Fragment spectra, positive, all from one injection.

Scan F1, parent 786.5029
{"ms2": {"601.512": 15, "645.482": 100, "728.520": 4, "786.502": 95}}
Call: [M+H]+ of PE 40:9, C45H72NO8P (rule-based lipid annotation). It comes off at 331 s.

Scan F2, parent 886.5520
{"ms2": {"192.028": [5, "C2H11NO7P+"], "385.273": 90, "387.287": [100, "C25H39O3+"], "471.248": 3, "484.252": 10, "609.478": 7, "650.211": 5, "695.496": 68, "696.497": 7, "697.513": 9, "699.513": 10, "701.514": 20, "799.461": 2, "799.485": [10, "C46H72O9P+"], "851.490": 4, "851.537": 12, "869.529": [52, "C50H78O10P+"], "883.626": 7}}
Call: Likely formula C50H77O10P ([M+NH4]+, ion C50H81NO10P+). Likely class: Glycerophospholipids. It comes off at 291 s.

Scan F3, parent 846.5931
{"ms2": {"120.023": 1, "125.001": [2, "C2H6O4P+"], "184.074": 22, "367.203": [4, "C20H32O4P+"], "657.566": 2, "705.555": 1, "734.564": [2, "C47H77NO3P+"], "743.409": 3, "786.467": 26, "846.595": [100, "C49H85NO8P+ precursor"]}}
Call: The ion is best explained as C49H85NO8P+. It comes off at 393 s.

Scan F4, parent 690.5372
{"ms2": {"184.073": [33, "C5H15NO4P+"], "549.485": [44, "C35H65O4+"], "690.537": [100, "C38H77NO7P+ precursor"]}}
Call: Level 3: PC O-30:1 | C38H76NO7P | [M+H]+. It comes off at 376 s.

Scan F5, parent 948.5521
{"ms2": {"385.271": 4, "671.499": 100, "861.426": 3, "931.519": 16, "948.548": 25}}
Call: Level 3: PI 42:10 | C51H79O13P | [M+NH4]+. It comes off at 294 s.

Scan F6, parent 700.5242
{"ms2": {"266.284": [3, "C18H36N+"], "279.267": [2, "C19H35O+"], "311.252": 2, "311.266": 1, "313.280": 3, "337.272": [49, "C21H37O3+"], "362.246": 1, "364.261": [22, "C18H39NO4P+"], "388.260": 2, "390.278": 6, "427.293": 2, "441.319": 1, "460.284": [1, "C23H43NO6P+"], "537.489": 3, "559.507": [16, "C37H67O3+"], "682.500": 1, "682.525": 2, "700.522": [100, "C39H75NO7P+ precursor"]}}
Call: Level 3: C39H74NO7P | [M+H]+ | PE O-34:3 or isomer. Class: ether phosphatidylethanolamine. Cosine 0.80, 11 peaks. It comes off at 409 s.

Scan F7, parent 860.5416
{"ms2": {"119.092": 3, "129.068": 3, "203.175": 2, "215.176": 3, "269.222": 3, "361.272": [86, "C23H37O3+"], "385.274": [100, "C25H37O3+"], "442.304": 3, "671.498": 8, "762.444": 3, "825.504": [14, "C48H74O9P+"], "825.537": 9, "842.527": 3, "843.508": 40, "847.686": 2, "860.541": [48, "C48H79NO10P+ precursor"]}}
Call: Best ion formula, uncertain: C48H79NO10P+. It comes off at 286 s.

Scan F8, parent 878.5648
{"ms2": {"86.098": 1, "125.000": [2, "C2H6O4P+"], "184.073": [19, "C5H15NO4P+"], "184.850": 1, "184.963": 1, "550.325": 1, "568.336": 2, "695.495": 1, "875.741": 5, "878.561": [100, "C52H81NO8P+ precursor"]}}
Call: Lipid: PC 44:12 (C52H80NO8P, [M+H]+). It comes off at 331 s.

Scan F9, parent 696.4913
{"ms2": {"133.101": [2, "C10H13+"], "147.114": 1, "203.178": 3, "238.252": 2, "251.236": [1, "C17H31O+"], "269.230": 2, "336.230": 20, "361.273": [38, "C23H37O3+"], "392.270": 1, "410.265": [1, "C19H41NO6P+"], "484.275": 4, "555.478": [14, "C37H63O3+"], "678.462": 1, "678.487": 3, "696.488": [100, "C39H71NO7P+ precursor"]}}
Call: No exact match. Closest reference: PE O-36:5 ([M+H]+ 724.5276), shifted by -28.0313 (-C2H4). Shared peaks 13, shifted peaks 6. Formula C39H70NO7P, [M+H]+. Probably C2H4 fewer (chain two carbons shorter); the site is not known. The formula is firmer than the structure. It comes off at 364 s.

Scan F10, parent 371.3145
{"ms2": {"57.071": 3, "59.064": 20, "71.088": 13, "83.051": 6, "101.060": [28, "C5H9O2+"], "111.044": [25, "C6H7O2+"], "111.054": 6, "116.967": 22, "129.055": [100, "C6H9O3+"], "147.067": 26, "195.036": 31, "204.995": 3, "241.181": [23, "C14H25O3+"], "259.187": 22, "268.945": 3, "311.018": 4, "354.341": 5, "371.314": [59, "C22H43O4+ precursor"]}}
Call: Likely formula C22H42O4 ([M+H]+, ion C22H43O4+). Likely class: Fatty Acyls. It comes off at 213 s.
Candidates for C22H42O4 [M+H]+, with the chance of each: 0.30 Di(2-ethylhexyl) adipate, CCCCC(CC)COC(=O)CCCCC(=O)OCC(CC)CCCC | 0.05 Dioctyl adipate, CCCCCCCCOC(=O)CCCCC(=O)OCCCCCCCC | 0.65 not listed

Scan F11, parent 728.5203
{"ms2": {"124.998": 1, "184.073": [28, "C5H15NO4P+"], "461.424": 1, "532.482": 1, "533.503": [5, "C32H70O3P+"], "534.500": 26, "726.196": 1, "728.518": [100, "C40H75NO8P+ precursor"]}}
Call: PC 32:3, C40H74NO8P, [M+H]+; phosphatidylcholine by its class-specific fragments. Only the total of carbons and double bonds is known. It comes off at 329 s.

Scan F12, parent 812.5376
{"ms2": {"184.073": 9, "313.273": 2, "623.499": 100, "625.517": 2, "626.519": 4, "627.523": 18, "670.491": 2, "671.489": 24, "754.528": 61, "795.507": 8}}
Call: PG 38:6, C44H75O10P, [M+NH4]+; phosphatidylglycerol (or its isomer BMP) by its class-specific fragments. It comes off at 330 s.

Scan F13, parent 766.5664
{"ms2": {"184.073": [19, "C5H15NO4P+"], "330.279": 2, "339.289": [16, "C21H39O3+"], "625.514": 100, "764.089": 2}}
Call: Ion formula C44H81NO7P+; adduct and structure open. It comes off at 389 s.

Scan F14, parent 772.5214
{"ms2": {"184.074": [2, "C5H15NO4P+"], "313.269": 1, "339.285": 2, "383.257": 2, "385.273": 38, "388.260": [18, "C20H39NO4P+"], "462.301": 1, "508.276": 3, "623.499": 11, "624.514": 2, "631.503": 13, "645.467": 1, "754.500": 1, "758.563": 3, "764.514": 1, "772.523": [100, "C45H75NO7P+ precursor"]}}
Call: [M+H]+ of PE O-40:9, C45H74NO7P. It comes off at 377 s.

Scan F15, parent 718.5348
{"ms2": {"184.073": [19, "C5H15NO4P+"], "577.514": 100}}
Call: Ion formula C39H77NO8P+; adduct and structure open. Likely class: Glycerophospholipids. It comes off at 410 s.

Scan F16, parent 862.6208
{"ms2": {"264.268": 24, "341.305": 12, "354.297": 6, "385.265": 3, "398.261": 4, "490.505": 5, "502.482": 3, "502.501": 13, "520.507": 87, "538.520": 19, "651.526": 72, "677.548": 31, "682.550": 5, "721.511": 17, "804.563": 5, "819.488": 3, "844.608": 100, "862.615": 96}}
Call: Unknown. It comes off at 357 s.

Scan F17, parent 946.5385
{"ms2": {"339.288": [11, "C21H39O3+"], "385.270": [4, "C18H42O6P+"], "669.482": 100, "830.255": 2, "866.227": 2, "904.365": 32, "904.392": 6, "928.609": 5, "929.527": 20, "929.566": 3, "946.543": [35, "C51H81NO13P+ precursor"]}}
Call: phosphatidylinositol; PI 42:11; C51H77O13P; [M+NH4]+. It comes off at 269 s.

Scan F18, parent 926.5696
{"ms2": {"509.198": 3, "510.224": 3, "511.203": 3, "647.483": 3, "649.520": 100, "699.523": 19, "699.553": 8, "727.559": 4, "731.556": 5, "732.546": 6, "839.428": 3, "839.462": 19, "866.464": 4, "868.578": 15, "909.546": [23, "C49H82O13P+"], "926.568": [12, "C49H85NO13P+ precursor"]}}
Call: Level 3: PI 40:7 | C49H81O13P | [M+NH4]+. Only the total of carbons and double bonds is known. It comes off at 327 s.

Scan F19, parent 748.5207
{"ms2": {"184.074": [42, "C5H15NO4P+"], "185.076": 12, "186.078": 5, "203.180": [4, "C15H23+"], "269.227": [4, "C20H29+"], "290.283": 3, "330.280": 2, "359.257": [14, "C23H35O3+"], "361.274": [100, "C23H37O3+"], "388.261": [63, "C20H39NO4P+"], "390.275": [8, "C20H41NO4P+"], "462.297": 4, "484.280": [10, "C25H43NO6P+"], "607.506": 54, "730.517": [6, "C43H73NO6P+"], "746.131": 3}}
Call: Ion formula C43H75NO7P+; adduct and structure open. Likely class: Glycerophospholipids. It comes off at 382 s.

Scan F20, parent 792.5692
{"ms2": {"184.073": 16, "185.077": 3, "603.529": 100, "623.499": [30, "C34H72O7P+"], "651.524": 3, "732.547": 2, "733.552": 11, "734.554": 51, "758.562": 2, "759.566": 2, "760.575": 2, "775.547": [7, "C42H80O10P+"], "792.559": 63}}
Call: phosphatidylglycerol (or its isomer BMP); PG 36:2; C42H79O10P; [M+NH4]+. It comes off at 369 s.

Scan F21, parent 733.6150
{"ms2": {"125.000": 3, "184.074": [100, "C5H15NO4P+"], "185.077": 26, "731.195": 5}}
Call: SM 36:0;O2, C41H85N2O6P, [M+H]+; sphingomyelin by its class-specific fragments. It comes off at 364 s.

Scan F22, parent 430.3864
{"ms2": {"59.064": 1, "98.099": 1, "125.064": 1, "129.055": [2, "C6H9O3+"], "156.139": [4, "C9H18NO+"], "174.149": [15, "C9H20NO2+"], "192.166": 1, "297.278": [12, "C19H37O2+"], "311.294": [1, "C20H39O2+"], "325.959": 1, "358.312": 1, "372.066": 2, "384.330": 1, "395.353": [5, "C25H47O3+"], "412.373": 2, "413.224": 2, "413.363": [4, "C25H49O4+"], "430.388": [100, "C25H52NO4+ precursor"]}}
Call: Likely formula C25H51NO4 ([M+H]+, ion C25H52NO4+). Likely class: Fatty Acyls. It comes off at 263 s.
Candidates for C25H51NO4 [M+H]+, with the chance of each: 0.17 CCCCCCCCCCCCCCCC(=O)OC(C)CN(CC(C)O)CC(C)O (in silico) | 0.83 not listed

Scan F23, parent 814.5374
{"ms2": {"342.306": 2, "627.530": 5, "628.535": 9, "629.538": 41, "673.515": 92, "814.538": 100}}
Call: phosphatidylethanolamine; PE 42:9; C47H76NO8P; [M+H]+. It comes off at 372 s.

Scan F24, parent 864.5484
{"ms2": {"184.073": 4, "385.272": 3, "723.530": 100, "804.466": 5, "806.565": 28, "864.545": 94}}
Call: Level 3: PE 46:12 | C51H78NO8P | [M+H]+. It comes off at 376 s.

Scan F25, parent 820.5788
{"ms2": {"170.057": 2, "184.074": [13, "C5H15NO4P+"], "651.531": 67, "678.554": 4, "679.552": 5, "761.580": 2, "762.588": 16, "786.600": 6, "810.609": 2, "811.603": 4, "812.626": 3, "820.586": [100, "C47H83NO8P+ precursor"]}}
Call: Ion formula C47H83NO8P+; adduct and structure open. Likely class: Glycerophospholipids. It comes off at 413 s.

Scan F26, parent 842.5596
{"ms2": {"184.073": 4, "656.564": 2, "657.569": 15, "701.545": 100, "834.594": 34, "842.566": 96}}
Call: phosphatidylethanolamine; PE 44:9; C49H80NO8P; [M+H]+. It comes off at 406 s.

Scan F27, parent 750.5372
{"ms2": {"119.086": 2, "133.101": [2, "C10H13+"], "203.179": [5, "C15H23+"], "269.225": [4, "C20H29+"], "292.298": [5, "C20H38N+"], "305.282": 3, "330.278": 2, "361.273": [92, "C23H37O3+"], "364.260": [9, "C18H39NO4P+"], "387.288": [26, "C25H39O3+"], "390.276": [66, "C20H41NO4P+"], "464.311": 3, "484.280": [10, "C25H43NO6P+"], "609.520": 49, "732.527": 6, "748.134": 2, "750.537": [100, "C43H77NO7P+ precursor"]}}
Call: PE O-38:6, C43H76NO7P, [M+H]+ (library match). (ether phosphatidylethanolamine). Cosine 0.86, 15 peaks. It comes off at 408 s.

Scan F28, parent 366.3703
{"ms2": {"284.295": [58, "C18H38NO+"], "349.195": 5, "366.374": [100, "C24H48NO+ precursor"]}}
Call: Ion formula C24H48NO+; adduct and structure open. It comes off at 313 s.
Candidates for C24H47NO [M+H]+, with the chance of each: 0.22 N-cyclohexyloctadecanamide, CCCCCCCCCCCCCCCCCC(=O)NC1CCCCC1 | 0.03 N-(3-ethylcyclobutyl)octadecanamide, CCCCCCCCCCCCCCCCCC(=O)NC1CC(CC)C1 | 0.75 not listed

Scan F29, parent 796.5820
{"ms2": {"184.073": [16, "C5H15NO4P+"], "338.304": [3, "C21H40NO2+"], "361.272": [12, "C23H37O3+"], "436.279": 1, "611.529": 1, "627.523": 1, "649.512": 3, "650.520": 2, "653.539": 1, "778.541": 1, "784.580": 9, "785.583": 6, "786.584": 1, "790.530": 3, "790.575": 1, "791.535": 2, "794.024": 1, "796.571": 100}}
Call: Ion formula C45H83NO8P+; adduct and structure open. Likely class: Glycerophospholipids. It comes off at 385 s.

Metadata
Organism or sample type: Mus musculus
This injection: genotype: db/db diabetic; method: positive ion mode; health: diabetic; material: Retina
Data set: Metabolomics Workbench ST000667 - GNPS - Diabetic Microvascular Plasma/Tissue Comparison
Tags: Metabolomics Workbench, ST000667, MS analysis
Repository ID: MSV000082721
